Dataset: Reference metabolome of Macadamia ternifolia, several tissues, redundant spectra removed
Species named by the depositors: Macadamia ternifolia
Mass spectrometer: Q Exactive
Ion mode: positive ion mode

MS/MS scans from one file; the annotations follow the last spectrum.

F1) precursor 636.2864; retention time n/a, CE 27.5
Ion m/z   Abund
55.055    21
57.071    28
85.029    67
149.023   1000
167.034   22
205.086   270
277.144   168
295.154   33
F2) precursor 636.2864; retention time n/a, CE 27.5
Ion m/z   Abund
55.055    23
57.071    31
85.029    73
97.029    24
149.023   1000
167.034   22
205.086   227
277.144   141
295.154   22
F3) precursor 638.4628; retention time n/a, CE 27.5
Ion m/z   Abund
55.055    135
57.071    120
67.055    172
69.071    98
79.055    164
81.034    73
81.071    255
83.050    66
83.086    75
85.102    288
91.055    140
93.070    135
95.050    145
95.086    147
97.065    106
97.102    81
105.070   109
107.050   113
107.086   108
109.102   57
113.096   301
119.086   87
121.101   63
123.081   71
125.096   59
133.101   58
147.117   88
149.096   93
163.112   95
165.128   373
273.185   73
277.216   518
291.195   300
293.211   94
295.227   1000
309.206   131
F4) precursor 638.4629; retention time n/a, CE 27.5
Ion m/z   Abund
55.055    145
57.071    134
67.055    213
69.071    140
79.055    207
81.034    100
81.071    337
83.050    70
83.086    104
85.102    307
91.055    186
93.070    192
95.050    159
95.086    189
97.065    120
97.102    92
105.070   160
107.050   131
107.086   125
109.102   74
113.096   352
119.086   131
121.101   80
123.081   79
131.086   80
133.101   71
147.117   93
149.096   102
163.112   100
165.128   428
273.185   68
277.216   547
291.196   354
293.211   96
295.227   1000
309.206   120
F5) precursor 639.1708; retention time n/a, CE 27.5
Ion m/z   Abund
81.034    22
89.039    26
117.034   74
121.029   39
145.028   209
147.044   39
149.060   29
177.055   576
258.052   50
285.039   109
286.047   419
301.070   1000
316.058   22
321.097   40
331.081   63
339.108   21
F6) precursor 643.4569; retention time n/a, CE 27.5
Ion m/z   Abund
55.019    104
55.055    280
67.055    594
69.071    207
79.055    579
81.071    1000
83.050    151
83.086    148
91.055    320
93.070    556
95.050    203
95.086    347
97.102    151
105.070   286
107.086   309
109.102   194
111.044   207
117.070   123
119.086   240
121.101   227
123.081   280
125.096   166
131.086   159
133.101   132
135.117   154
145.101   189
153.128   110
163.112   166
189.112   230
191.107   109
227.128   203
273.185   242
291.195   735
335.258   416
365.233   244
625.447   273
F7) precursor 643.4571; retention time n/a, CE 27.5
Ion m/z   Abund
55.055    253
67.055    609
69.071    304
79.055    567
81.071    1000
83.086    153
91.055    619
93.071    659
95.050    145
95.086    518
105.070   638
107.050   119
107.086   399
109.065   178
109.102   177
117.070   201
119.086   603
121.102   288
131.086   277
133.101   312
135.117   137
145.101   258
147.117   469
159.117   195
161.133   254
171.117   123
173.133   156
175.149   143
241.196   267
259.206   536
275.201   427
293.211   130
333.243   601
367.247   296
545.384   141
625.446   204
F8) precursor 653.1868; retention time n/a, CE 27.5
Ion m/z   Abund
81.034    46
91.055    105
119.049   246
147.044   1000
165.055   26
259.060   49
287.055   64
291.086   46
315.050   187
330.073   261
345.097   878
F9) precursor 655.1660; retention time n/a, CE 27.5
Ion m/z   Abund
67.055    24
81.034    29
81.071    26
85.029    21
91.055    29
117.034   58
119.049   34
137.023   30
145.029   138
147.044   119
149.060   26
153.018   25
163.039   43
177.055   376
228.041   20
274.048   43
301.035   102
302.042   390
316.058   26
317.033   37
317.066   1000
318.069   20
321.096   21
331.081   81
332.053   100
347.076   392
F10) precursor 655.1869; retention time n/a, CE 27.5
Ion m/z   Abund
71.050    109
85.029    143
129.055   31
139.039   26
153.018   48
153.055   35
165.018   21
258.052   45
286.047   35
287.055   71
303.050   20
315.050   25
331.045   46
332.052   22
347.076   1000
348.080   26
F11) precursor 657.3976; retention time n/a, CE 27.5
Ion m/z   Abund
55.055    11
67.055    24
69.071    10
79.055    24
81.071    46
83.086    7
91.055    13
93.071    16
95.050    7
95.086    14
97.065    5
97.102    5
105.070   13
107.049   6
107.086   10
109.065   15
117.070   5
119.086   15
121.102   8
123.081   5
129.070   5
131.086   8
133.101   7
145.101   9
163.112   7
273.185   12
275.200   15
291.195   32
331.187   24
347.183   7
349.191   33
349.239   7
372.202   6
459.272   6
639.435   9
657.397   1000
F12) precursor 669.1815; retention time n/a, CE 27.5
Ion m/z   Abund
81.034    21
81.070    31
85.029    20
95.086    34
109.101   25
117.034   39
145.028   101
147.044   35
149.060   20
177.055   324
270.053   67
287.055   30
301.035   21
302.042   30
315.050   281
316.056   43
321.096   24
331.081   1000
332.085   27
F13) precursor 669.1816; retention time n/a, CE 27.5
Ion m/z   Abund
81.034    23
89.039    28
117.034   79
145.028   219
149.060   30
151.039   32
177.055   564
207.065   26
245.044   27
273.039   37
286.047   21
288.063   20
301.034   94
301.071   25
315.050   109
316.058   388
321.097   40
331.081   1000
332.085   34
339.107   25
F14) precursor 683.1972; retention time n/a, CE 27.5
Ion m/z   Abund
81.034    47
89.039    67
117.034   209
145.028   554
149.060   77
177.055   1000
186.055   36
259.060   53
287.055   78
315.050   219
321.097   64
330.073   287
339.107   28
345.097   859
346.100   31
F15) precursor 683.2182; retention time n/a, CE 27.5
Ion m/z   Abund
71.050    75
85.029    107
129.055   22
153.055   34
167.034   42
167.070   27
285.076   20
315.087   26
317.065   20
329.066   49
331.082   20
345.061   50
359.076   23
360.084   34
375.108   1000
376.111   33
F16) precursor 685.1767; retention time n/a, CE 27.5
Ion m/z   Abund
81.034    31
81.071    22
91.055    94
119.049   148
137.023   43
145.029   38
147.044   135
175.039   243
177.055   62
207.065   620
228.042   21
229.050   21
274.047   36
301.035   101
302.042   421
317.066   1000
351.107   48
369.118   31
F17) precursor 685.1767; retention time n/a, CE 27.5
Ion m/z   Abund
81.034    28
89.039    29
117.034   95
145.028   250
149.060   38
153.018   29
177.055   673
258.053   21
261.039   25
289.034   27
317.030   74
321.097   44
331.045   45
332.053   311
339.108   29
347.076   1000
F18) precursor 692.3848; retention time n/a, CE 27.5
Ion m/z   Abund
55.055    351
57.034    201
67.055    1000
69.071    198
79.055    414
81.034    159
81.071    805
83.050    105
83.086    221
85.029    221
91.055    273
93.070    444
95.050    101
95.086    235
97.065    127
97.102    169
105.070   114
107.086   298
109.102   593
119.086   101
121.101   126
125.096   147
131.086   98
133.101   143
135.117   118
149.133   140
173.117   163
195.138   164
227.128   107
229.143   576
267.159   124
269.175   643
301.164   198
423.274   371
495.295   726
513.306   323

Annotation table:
F1 (636.2864): Ion formula probably C28H46NO15+.
F2 (636.2864): Ion formula probably C28H46NO15+.
F3 (638.4628): Ion C36H64NO8+, likely [M+NH4]+ of C36H60O8; structure open.
F4 (638.4629): Ion C36H64NO8+, likely [M+NH4]+ of C36H60O8; structure open.
F5 (639.1708): Ion formula C32H31O14+; adduct and structure open. Class: Flavonoids.
F6 (643.4569): Ion formula C39H63O7+; adduct and structure open.
F7 (643.4571): Ion formula C39H63O7+; adduct and structure open.
F8 (653.1868): Ion formula C33H33O14+; adduct and structure open. Class: Flavonoids.
F9 (655.1660): Ion formula C32H31O15+; adduct and structure open. Class: Flavonoids.
F10 (655.1869): Ion formula C29H35O17+; adduct and structure open. Class: Flavonoids.
F11 (657.3976): Ion C36H58NaO9+, likely [M+Na]+ of C36H58O9; structure open.
F12 (669.1815): Ion formula C33H33O15+; adduct and structure open. Class: Flavonoids.
F13 (669.1816): Ion formula C33H33O15+; adduct and structure open. Class: Flavonoids.
F14 (683.1972): Ion formula C34H35O15+; adduct and structure open.
F15 (683.2182): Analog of Ombuoside (COc1cc(O)c2c(=O)c(OC3OC(COC4OC(C)C(O)C(O)C4O)C(O)C(O)C3O)c(-c3ccc(OC)c(O)c3)oc2c1); mass difference +44.0262, +C2H4O. Ion C31H39O17+, neutral C31H38O17. Treat the relationship as a lead only.
F16 (685.1767): Ion C33H33O16+, likely [M+H]+ of C33H32O16; structure open. Class: Flavonoids.
F17 (685.1767): Ion formula C33H33O16+; adduct and structure open.
F18 (692.3848): Ion C33H58NO14+, likely [M+NH4]+ of C33H54O14; structure open.
